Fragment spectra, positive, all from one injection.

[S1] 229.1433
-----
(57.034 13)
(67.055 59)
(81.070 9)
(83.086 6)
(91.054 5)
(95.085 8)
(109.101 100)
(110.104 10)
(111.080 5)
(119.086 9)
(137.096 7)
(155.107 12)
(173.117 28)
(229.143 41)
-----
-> C12H21O4+; most likely C12H20O4 as [M+H]+. No structure assigned. Estimated probability 0.96. RT 3.3 min.
Peak assignments: 229.143 C12H21O4+ (precursor) | 173.117 C9H17O3+ loss of C3H4O | 155.107 C9H15O2+ loss of C3H6O2 | 137.096 C9H13O+ loss of C3H8O3 | 119.086 C9H11+ | 111.080 C7H11O+ | 109.101 C8H13+ | 95.085 C7H11+ | 91.054 C7H7+ | 83.086 C6H11+ | 81.070 C6H9+ | 67.055 C5H7+ | 57.034 C3H5O+

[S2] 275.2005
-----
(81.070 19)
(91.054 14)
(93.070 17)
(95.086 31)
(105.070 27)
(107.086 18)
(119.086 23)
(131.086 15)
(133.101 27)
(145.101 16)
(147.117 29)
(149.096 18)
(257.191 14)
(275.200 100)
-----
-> The ion is C18H27O2+. Possibly formed in the source. Estimated probability 1.00. RT 3.4 min.
Peak assignments: 275.200 C18H27O2+ (precursor) | 257.191 C18H25O+ loss of H2O | 147.117 C11H15+ | 145.101 C11H13+ | 131.086 C10H11+ | 119.086 C9H11+ | 107.086 C8H11+ | 105.070 C8H9+ | 95.086 C7H11+ | 93.070 C7H9+ | 91.054 C7H7+ | 81.070 C6H9+

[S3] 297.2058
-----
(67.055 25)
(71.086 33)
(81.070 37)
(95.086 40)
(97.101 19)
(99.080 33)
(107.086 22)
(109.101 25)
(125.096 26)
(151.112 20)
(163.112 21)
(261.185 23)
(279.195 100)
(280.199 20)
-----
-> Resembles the [M+H]+ spectrum of FA 18:3;O (m/z 295.2268); the precursor differs by +O -CH2. (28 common, 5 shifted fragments) Formula C17H28O4, [M+H]+. The link is tentative. RT 3.3 min.
Peak assignments: 279.195 C17H27O3+ loss of H2O | 163.112 C11H15O+ | 151.112 C10H15O+ | 109.101 C8H13+ | 107.086 C8H11+ | 99.080 C6H11O+ | 97.101 C7H13+ | 95.086 C7H11+ | 81.070 C6H9+ | 71.086 C5H11+ | 67.055 C5H7+

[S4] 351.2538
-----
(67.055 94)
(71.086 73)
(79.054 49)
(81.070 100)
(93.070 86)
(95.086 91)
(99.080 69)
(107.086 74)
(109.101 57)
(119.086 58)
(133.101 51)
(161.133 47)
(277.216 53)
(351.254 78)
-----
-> The ion is C21H35O4+. Estimated probability 1.00. RT 3.4 min.
Peak assignments: 351.254 C21H35O4+ (precursor) | 277.216 C18H29O2+ loss of C3H6O2 | 161.133 C12H17+ | 119.086 C9H11+ | 109.101 C8H13+ | 107.086 C8H11+ | 99.080 C6H11O+ | 95.086 C7H11+ | 93.070 C7H9+ | 81.070 C6H9+ | 79.054 C6H7+ | 71.086 C5H11+ | 67.055 C5H7+

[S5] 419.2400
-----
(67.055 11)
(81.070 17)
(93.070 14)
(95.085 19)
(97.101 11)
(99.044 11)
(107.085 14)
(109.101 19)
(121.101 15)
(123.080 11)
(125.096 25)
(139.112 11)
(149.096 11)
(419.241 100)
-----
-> The ion is C22H36NaO6+. This ion alone may not settle the call. Estimated probability 0.90. RT 3.3 min.
Peak assignments: 419.241 C22H36NaO6+ (precursor) | 139.112 C9H15O+ | 109.101 C8H13+ | 107.085 C8H11+ | 99.044 C5H7O2+ | 97.101 C7H13+ | 95.085 C7H11+ | 93.070 C7H9+ | 81.070 C6H9+ | 67.055 C5H7+

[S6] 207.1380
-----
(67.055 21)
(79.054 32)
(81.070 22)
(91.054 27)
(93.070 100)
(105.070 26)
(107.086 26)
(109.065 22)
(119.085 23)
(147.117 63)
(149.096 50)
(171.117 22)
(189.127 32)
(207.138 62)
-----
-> The ion is C13H19O2+. Estimated probability 0.92. RT 3.2 min.
Peak assignments: 207.138 C13H19O2+ (precursor) | 189.127 C13H17O+ loss of H2O | 171.117 C13H15+ loss of 2 H2O | 147.117 C11H15+ loss of C2H4O2 | 119.085 C9H11+ loss of C4H8O2 | 109.065 C7H9O+ loss of C6H10O | 107.086 C8H11+ | 105.070 C8H9+ | 93.070 C7H9+ | 91.054 C7H7+ | 81.070 C6H9+ | 79.054 C6H7+ | 67.055 C5H7+

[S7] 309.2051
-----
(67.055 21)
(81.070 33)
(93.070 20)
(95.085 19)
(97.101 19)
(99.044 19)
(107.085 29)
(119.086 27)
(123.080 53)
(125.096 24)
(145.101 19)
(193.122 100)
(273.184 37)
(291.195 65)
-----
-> The ion is C18H29O4+. Estimated probability 0.99. RT 3.2 min.
Peak assignments: 291.195 C18H27O3+ loss of H2O | 273.184 C18H25O2+ loss of 2 H2O | 193.122 C12H17O2+ | 145.101 C11H13+ | 119.086 C9H11+ | 107.085 C8H11+ | 99.044 C5H7O2+ | 97.101 C7H13+ | 95.085 C7H11+ | 93.070 C7H9+ | 81.070 C6H9+ | 67.055 C5H7+

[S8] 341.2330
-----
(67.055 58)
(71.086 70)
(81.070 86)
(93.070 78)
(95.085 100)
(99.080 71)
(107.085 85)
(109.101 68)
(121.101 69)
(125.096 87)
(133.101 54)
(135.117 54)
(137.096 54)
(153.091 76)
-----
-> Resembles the [M+H]+ spectrum of FA 18:2;O (m/z 297.2424); the precursor differs by +CO2. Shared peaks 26, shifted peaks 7. So [M+H]+ of C19H32O5. The scaffold is a hypothesis. RT 3.4 min.
Peak assignments: 153.091 C9H13O2+ | 135.117 C10H15+ | 109.101 C8H13+ | 107.085 C8H11+ | 99.080 C6H11O+ | 95.085 C7H11+ | 93.070 C7H9+ | 81.070 C6H9+ | 71.086 C5H11+ | 67.055 C5H7+

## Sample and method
Sample origin: Homo sapiens
MS platform: Q Exactive
Run details: time: day 6; extract: ethanol-water (9:1); method: C18 reverse phase, positive ESI, Q Exactive; material: oral cavity swab
